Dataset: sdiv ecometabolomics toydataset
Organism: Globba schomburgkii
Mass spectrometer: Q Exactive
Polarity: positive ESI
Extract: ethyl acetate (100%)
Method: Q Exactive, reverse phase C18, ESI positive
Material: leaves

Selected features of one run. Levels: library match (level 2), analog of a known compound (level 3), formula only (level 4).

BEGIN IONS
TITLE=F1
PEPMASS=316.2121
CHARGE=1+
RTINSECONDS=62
62.0607 5 C2H8NO+
81.0706 10 C6H9+
84.0812 5 C5H10N+
102.0918 100 C5H12NO+
115.0391 6 C5H7O3+
118.9480 2
123.1170 24 C9H15+
128.1071 3
214.9712 2
316.2116 83 C16H30NO5+ (precursor)
END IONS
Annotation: C16H30NO5+; most likely C16H29NO5 as [M+H]+. No structure assigned. Likely class: Fatty Acyls. Estimated probability 0.90.
Possible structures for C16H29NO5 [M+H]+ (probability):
0.11 COC(=O)CCC(=O)OCCN1C(C)(C)CC(O)CC1(C)C
0.03 CC1(C)CC(OC(=O)CCCC(=O)O)CC(C)(C)N1CCO (in silico)
0.03 COC(=O)CCC(=O)OC1CC(C)(C)N(CCO)C(C)(C)C1 (in silico)
0.83 something else

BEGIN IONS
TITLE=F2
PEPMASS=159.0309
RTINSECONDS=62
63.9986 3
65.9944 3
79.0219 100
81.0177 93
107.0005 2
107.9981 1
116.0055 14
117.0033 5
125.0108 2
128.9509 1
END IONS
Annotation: Not annotated.

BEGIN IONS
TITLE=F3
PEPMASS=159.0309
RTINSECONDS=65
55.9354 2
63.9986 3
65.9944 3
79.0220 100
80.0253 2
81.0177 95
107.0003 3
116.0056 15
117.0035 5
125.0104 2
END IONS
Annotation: Unassigned.

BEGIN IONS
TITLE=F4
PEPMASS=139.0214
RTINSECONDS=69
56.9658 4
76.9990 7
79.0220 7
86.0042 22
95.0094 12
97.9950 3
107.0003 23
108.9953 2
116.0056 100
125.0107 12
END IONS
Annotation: No annotation.

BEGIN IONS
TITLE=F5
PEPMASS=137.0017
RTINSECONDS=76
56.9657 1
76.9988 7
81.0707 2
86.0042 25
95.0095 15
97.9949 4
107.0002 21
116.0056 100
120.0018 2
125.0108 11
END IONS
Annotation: Not annotated.

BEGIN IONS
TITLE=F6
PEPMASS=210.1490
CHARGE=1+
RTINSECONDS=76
60.0453 74 C2H6NO+
81.0706 36 C6H9+
95.0497 18 C6H7O+
109.0651 38 C7H9O+
123.1170 71 C9H15+ loss of C3H5NO2
133.1012 40 C10H13+ loss of C2H7NO2
150.1277 40 C10H16N+ loss of C2H4O2
151.1117 53 C10H15O+ loss of C2H5NO
168.1384 100 C10H18NO+ loss of C2H2O
210.1488 55 C12H20NO2+ (precursor)
END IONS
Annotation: Composition C12H20NO2+; not identified further. Estimated probability 1.00.

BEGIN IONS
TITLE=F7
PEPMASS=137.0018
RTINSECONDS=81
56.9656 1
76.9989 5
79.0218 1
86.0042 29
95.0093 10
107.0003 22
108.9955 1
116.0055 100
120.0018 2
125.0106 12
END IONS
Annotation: Unassigned.

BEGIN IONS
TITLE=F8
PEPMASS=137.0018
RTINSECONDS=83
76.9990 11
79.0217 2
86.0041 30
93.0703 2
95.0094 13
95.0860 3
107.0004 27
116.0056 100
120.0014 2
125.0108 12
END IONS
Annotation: No annotation.

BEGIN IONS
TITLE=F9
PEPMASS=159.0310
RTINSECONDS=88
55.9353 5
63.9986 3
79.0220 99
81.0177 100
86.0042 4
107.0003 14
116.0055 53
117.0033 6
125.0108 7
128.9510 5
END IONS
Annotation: Not annotated.

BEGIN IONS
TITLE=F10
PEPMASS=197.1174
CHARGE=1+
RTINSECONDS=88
93.0705 13 C7H9+
105.0704 9 C8H9+ loss of C3H8O3
107.0860 44 C8H11+ loss of C3H6O3
133.1013 42 C10H13+ loss of CH2O2 + H2O
134.9564 10
135.1169 46 C10H15+ loss of CH2O3
150.9509 6
161.0962 23 C11H13O+ loss of 2 H2O
179.1067 100 C11H15O2+ loss of H2O
197.1173 82 C11H17O3+ (precursor)
END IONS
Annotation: Loliolide, C11H16O3, [M+H]+, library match (level 2). SMILES OC1CC(C)(C)C2=CC(=O)OC2(C)C1

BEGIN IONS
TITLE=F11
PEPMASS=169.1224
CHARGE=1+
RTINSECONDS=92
57.0709 4
67.0551 3
69.0706 2
83.0864 3
107.0859 2
109.1016 56 C8H13+ loss of C2H4O2
111.0808 84 C7H11O+ loss of C3H6O
127.1119 100 C8H15O+ loss of C2H2O
151.1120 3
169.1223 26 C10H17O2+ (precursor)
END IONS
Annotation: Composition C10H17O2+; not identified further. Estimated probability 1.00.

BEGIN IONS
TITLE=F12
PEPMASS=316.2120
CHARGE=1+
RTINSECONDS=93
95.0494 24 C6H7O+
97.0654 7 C6H9O+
127.0749 68 C7H11O2+
161.0959 8 C11H13O+
217.1221 7 C14H17O2+ loss of C2H13NO3
235.1323 29 C14H19O3+ loss of C2H11NO2
253.1426 81 C14H21O4+ loss of C2H9NO
263.1276 7
298.2035 8 C16H28NO4+ loss of H2O
316.2114 100 C16H30NO5+ (precursor)
END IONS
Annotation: C16H30NO5+; most likely C16H26O5 as [M+NH4]+. No structure assigned. Estimated probability 0.75.

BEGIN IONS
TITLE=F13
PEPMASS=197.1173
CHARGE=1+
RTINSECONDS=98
93.0702 8 C7H9+
105.0703 8 C8H9+ loss of C3H8O3
107.0859 35 C8H11+ loss of C3H6O3
119.0855 5 C9H11+ loss of C2H6O3
133.1012 31 C10H13+ loss of CH2O2 + H2O
134.9561 5
135.1168 45 C10H15+ loss of CH2O3
161.0960 26 C11H13O+ loss of 2 H2O
179.1065 86 C11H15O2+ loss of H2O
197.1171 100 C11H17O3+ (precursor)
END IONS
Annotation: Putatively Loliolide (C11H16O3, [M+H]+): CC1(C)CC(O)CC2(C)OC(=O)C=C12. Belongs to Organoheterocyclic compounds > Benzofurans.

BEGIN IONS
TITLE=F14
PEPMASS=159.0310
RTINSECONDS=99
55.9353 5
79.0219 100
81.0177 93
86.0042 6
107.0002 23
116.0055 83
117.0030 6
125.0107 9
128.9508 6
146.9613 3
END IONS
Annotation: Unassigned.

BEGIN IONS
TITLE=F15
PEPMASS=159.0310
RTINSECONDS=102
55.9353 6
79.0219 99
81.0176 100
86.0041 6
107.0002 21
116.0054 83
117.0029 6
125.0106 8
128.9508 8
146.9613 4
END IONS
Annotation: Unassigned.

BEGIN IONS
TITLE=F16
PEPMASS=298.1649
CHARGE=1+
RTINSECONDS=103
107.0859 22 C8H11+
135.0803 17 C9H11O+
137.0596 35 C8H9O2+
149.0597 25 C9H9O2+
179.0699 17 C10H11O3+
203.1064 32 C13H15O2+ loss of C2H9NO3
217.1223 20 C14H17O2+ loss of CH7NO3
227.1061 22 C15H15O2+ loss of H9NO3
245.1169 100 C15H17O3+ loss of 2 H2O + NH3
263.1276 27 C15H19O4+ loss of H2O + NH3
END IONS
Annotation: Composition C15H24NO5+; not identified further. Estimated probability 1.00.

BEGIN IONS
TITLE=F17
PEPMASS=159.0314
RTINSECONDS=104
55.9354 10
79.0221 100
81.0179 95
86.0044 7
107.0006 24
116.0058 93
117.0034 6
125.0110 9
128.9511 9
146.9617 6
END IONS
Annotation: No annotation.

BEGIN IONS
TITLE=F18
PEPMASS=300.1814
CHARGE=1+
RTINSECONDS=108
62.0196 71
95.0499 100 C6H7O+
127.0758 40 C7H11O2+
135.0810 61 C9H11O+
161.0968 44 C11H13O+
207.1020 72 C12H15O3+ loss of C3H11NO2
221.9489 92
225.1124 88 C12H17O4+ loss of C3H9NO
265.1431 53 C15H21O4+ loss of H2O + NH3
283.1555 62 C15H23O5+ loss of NH3
END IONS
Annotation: C15H26NO5+; most likely C15H22O5 as [M+NH4]+. No structure assigned. Estimated probability 0.99.

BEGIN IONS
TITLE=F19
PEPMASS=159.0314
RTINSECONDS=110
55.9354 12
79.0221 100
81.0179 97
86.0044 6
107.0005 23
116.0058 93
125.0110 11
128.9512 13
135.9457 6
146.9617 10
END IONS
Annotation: Not annotated.

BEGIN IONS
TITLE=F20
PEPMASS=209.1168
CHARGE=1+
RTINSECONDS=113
81.0705 7 C6H9+
105.0701 14 C8H9+
109.0649 61 C7H9O+
119.0855 8 C9H11+ loss of C3H6O3
135.1166 8 C10H15+ loss of C2H2O3
145.1009 58 C11H13+ loss of CH2O2 + H2O
147.1165 12 C11H15+ loss of CH2O3
163.1114 60 C11H15O+ loss of CH2O2
173.0958 7 C12H13O+ loss of 2 H2O
191.1062 100 C12H15O2+ loss of H2O
END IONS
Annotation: Composition C12H17O3+; not identified further. Estimated probability 1.00.

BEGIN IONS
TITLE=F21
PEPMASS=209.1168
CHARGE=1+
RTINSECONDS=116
95.0495 9 C6H7O+
105.0701 13 C8H9+
109.0649 61 C7H9O+
119.0853 10 C9H11+ loss of C3H6O3
135.1167 7 C10H15+ loss of C2H2O3
145.1009 60 C11H13+ loss of CH2O2 + H2O
147.1163 11 C11H15+ loss of CH2O3
163.1114 55 C11H15O+ loss of CH2O2
185.9641 12
191.1062 100 C12H15O2+ loss of H2O
END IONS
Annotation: Composition C12H17O3+; not identified further. Estimated probability 1.00.

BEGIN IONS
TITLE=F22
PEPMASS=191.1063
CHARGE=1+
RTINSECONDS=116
81.0704 6 C6H9+
83.0494 9 C5H7O+
105.0700 23 C8H9+ loss of C4H6O2
109.0649 100 C7H9O+ loss of C5H6O
119.0852 7 C9H11+ loss of C3H4O2
145.1008 74 C11H13+ loss of CH2O2
147.1158 11
163.1118 12 C11H15O+ loss of CO
173.0959 13 C12H13O+ loss of H2O
191.1061 90 C12H15O2+ (precursor)
END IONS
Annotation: Composition C12H15O2+; not identified further. Estimated probability 1.00.

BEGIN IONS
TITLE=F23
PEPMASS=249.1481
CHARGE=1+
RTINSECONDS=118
81.0705 9 C6H9+
93.0703 11 C7H9+
95.0495 100 C6H7O+
97.0651 10 C6H9O+
107.0858 10 C8H11+
109.0649 8 C7H9O+
123.0805 8 C8H11O+
135.0802 18 C9H11O+
191.1062 10 C12H15O2+ loss of C3H6O
249.1473 12 C15H21O3+ (precursor)
END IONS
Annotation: Composition C15H21O3+; not identified further. Estimated probability 1.00.

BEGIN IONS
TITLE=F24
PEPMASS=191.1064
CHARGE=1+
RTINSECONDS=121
83.0497 5 C5H7O+
105.0702 19 C8H9+ loss of C4H6O2
109.0650 100 C7H9O+ loss of C5H6O
119.0857 9 C9H11+ loss of C3H4O2
145.1010 80 C11H13+ loss of CH2O2
147.1165 14 C11H15+ loss of CO2
149.0590 5 C9H9O2+ loss of C3H6
163.1117 6 C11H15O+ loss of CO
173.0959 9 C12H13O+ loss of H2O
191.1062 86 C12H15O2+ (precursor)
END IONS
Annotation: Composition C12H15O2+; not identified further. Estimated probability 1.00.

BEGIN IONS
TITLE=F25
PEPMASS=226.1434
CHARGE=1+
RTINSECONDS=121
83.0497 3
105.0701 4 C8H9+
109.0650 21 C7H9O+
119.0855 3
145.1010 23 C11H13+ loss of CH7NO3
147.1165 5 C11H15+ loss of CH5NO3
163.1115 29 C11H15O+ loss of CH5NO2
173.0955 3
191.1063 100 C12H15O2+ loss of H2O + NH3
209.1169 35 C12H17O3+ loss of NH3
END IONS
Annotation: Composition C12H20NO3+; not identified further. Estimated probability 1.00.

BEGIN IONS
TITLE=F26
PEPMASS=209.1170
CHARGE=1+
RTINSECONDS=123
81.0705 9 C6H9+
83.0497 7 C5H7O+
105.0700 14 C8H9+
109.0650 61 C7H9O+
135.1170 9 C10H15+ loss of C2H2O3
145.1009 64 C11H13+ loss of CH2O2 + H2O
147.1166 12 C11H15+ loss of CH2O3
163.1114 59 C11H15O+ loss of CH2O2
185.9636 9
191.1063 100 C12H15O2+ loss of H2O
END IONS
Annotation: Composition C12H17O3+; not identified further. Estimated probability 1.00.

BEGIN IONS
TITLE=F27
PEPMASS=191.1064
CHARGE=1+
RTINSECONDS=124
83.0495 6 C5H7O+
105.0699 19 C8H9+ loss of C4H6O2
109.0650 100 C7H9O+ loss of C5H6O
119.0854 10 C9H11+ loss of C3H4O2
131.0854 7 C10H11+ loss of C2H4O2
145.1009 78 C11H13+ loss of CH2O2
147.1167 14 C11H15+ loss of CO2
163.1116 7 C11H15O+ loss of CO
173.0958 10 C12H13O+ loss of H2O
191.1062 89 C12H15O2+ (precursor)
END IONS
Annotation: Composition C12H15O2+; not identified further. Estimated probability 1.00.

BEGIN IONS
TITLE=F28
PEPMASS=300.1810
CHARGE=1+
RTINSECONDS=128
81.0707 17 C6H9+
93.0704 16 C7H9+
95.0498 47 C6H7O+
97.0290 100 C5H5O2+
109.1016 42 C8H13+
111.0444 22 C6H7O2+
133.1014 42 C10H13+
151.1118 43 C10H15O+
157.0494 16 C7H9O4+
249.1486 49
END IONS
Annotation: C15H26NO5+; most likely C15H22O5 as [M+NH4]+. No structure assigned. Estimated probability 0.98.

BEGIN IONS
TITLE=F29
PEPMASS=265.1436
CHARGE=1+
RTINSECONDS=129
62.0194 38
95.0498 93 C6H7O+
97.0290 100 C5H5O2+
97.0654 60 C6H9O+
107.0860 37 C8H11+
109.1017 24 C8H13+
111.0445 27 C6H7O2+
135.0806 73 C9H11O+
149.0962 29 C10H13O+
265.1433 42 C15H21O4+ (precursor)
END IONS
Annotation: Composition C15H21O4+; not identified further. Estimated probability 1.00.

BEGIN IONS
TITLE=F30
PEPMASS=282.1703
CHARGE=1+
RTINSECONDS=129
95.0498 100 C6H7O+
97.0290 97 C5H5O2+
97.0654 50 C6H9O+
107.0861 43 C8H11+
109.1017 40 C8H13+
111.0445 50 C6H7O2+
135.0806 84 C9H11O+
149.0962 37 C10H13O+
229.1223 48 C15H17O2+ loss of 2 H2O + NH3
247.1331 35 C15H19O3+ loss of H2O + NH3
END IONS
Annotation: Composition C15H24NO4+; not identified further. Estimated probability 1.00.
